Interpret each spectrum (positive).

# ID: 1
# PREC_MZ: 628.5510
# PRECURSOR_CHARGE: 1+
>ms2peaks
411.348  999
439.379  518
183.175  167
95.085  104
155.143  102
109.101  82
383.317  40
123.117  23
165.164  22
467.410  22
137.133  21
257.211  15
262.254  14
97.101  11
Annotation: triacylglycerol; TG 34:0; C37H70O6; [M+NH4]+. Retention 23.4 min.
Fragment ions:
- m/z 439.379 C27H51O4+
- m/z 411.348 C25H47O4+
- m/z 183.175 C12H23O+
- m/z 155.143 C10H19O+
- m/z 109.101 C8H13+
- m/z 95.085 C7H11+

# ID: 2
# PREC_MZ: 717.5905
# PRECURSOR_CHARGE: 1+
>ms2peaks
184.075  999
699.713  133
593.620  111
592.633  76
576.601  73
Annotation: SM 35:1;O2, C40H81N2O6P, [M+H]+; sphingomyelin by its class-specific fragments. Retention 19.3 min.

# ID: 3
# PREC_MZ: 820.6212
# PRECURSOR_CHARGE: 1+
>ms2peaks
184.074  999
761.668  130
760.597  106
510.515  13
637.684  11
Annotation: ether phosphatidylcholine; PC O-40:6; C48H86NO7P; [M+H]+. Retention 21.4 min.
Fragment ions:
- m/z 760.597 C46H83NO5P+
- m/z 184.074 C5H15NO4P+

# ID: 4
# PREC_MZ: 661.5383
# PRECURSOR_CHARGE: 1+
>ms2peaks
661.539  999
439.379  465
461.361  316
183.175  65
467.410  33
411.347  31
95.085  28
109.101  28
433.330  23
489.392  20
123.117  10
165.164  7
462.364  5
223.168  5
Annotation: Ion formula probably C39H74NaO6+. Retention 24.4 min.
Fragment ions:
- m/z 661.539 C39H74NaO6+ (precursor)
- m/z 489.392 C29H54NaO4+
- m/z 461.361 C27H50NaO4+
- m/z 439.379 C27H51O4+
- m/z 433.330 C25H46NaO4+
- m/z 183.175 C12H23O+
- m/z 109.101 C8H13+
- m/z 95.085 C7H11+

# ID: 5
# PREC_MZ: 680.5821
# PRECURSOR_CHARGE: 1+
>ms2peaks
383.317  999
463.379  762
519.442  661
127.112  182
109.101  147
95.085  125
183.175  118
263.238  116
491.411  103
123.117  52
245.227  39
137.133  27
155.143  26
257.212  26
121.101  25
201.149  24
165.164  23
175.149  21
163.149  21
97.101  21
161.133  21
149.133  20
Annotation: triacylglycerol; TG 38:2; C41H74O6; [M+NH4]+. Retention 23.8 min.
Fragment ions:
- m/z 519.442 C33H59O4+
- m/z 491.411 C31H55O4+
- m/z 463.379 C29H51O4+
- m/z 383.317 C23H43O4+
- m/z 263.238 C18H31O+
- m/z 183.175 C12H23O+
- m/z 127.112 C8H15O+
- m/z 123.117 C9H15+
- m/z 109.101 C8H13+
- m/z 95.085 C7H11+

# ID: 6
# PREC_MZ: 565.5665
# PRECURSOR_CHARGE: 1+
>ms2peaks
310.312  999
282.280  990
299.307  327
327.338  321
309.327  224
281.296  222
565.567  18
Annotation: Ion formula C36H73N2O2+; adduct and structure open. Retention 22.8 min.
Fragment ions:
- m/z 565.567 C36H73N2O2+ (precursor)
- m/z 327.338 C20H43N2O+
- m/z 310.312 C20H40NO+
- m/z 309.327 C20H41N2+
- m/z 299.307 C18H39N2O+
- m/z 282.280 C18H36NO+
- m/z 281.296 C18H37N2+

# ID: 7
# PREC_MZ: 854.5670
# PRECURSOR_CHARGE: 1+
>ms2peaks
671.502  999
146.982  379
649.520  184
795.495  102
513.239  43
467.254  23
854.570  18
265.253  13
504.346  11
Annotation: Likely formula C48H82NO8P ([M+Na]+, ion C48H82NNaO8P+). Class: Glycerophospholipids. Retention 18.5 min.
Fragment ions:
- m/z 854.570 C48H82NNaO8P+ (precursor)
- m/z 795.495 C45H73NaO8P+
- m/z 513.239 C27H39NaO6P+
- m/z 146.982 C2H5NaO4P+

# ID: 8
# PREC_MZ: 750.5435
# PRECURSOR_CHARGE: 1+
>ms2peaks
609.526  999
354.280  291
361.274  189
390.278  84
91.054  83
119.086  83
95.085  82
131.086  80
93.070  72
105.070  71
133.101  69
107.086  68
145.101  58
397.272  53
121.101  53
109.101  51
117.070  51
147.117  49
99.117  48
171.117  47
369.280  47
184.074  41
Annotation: Lipid PE O-38:6 (C43H76NO7P, [M+H]+); chains and positions are not fixed. Retention 20.0 min.
Fragment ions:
- m/z 609.526 C41H69O3+
- m/z 369.280 C25H37O2+
- m/z 361.274 C23H37O3+
- m/z 354.280 C24H36NO+
- m/z 184.074 C5H15NO4P+
- m/z 171.117 C13H15+
- m/z 147.117 C11H15+
- m/z 145.101 C11H13+
- m/z 133.101 C10H13+
- m/z 131.086 C10H11+
- m/z 121.101 C9H13+
- m/z 119.086 C9H11+
- m/z 117.070 C9H9+
- m/z 109.101 C8H13+
- m/z 107.086 C8H11+
- m/z 105.070 C8H9+
- m/z 99.117 C7H15+
- m/z 95.085 C7H11+
- m/z 93.070 C7H9+
- m/z 91.054 C7H7+

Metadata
Organism or sample type: Homo sapiens
Instrument: LTQ Velos ETD
Material: blood plasma
Method: LC-MS/MS lipidomics, positive mode
Project: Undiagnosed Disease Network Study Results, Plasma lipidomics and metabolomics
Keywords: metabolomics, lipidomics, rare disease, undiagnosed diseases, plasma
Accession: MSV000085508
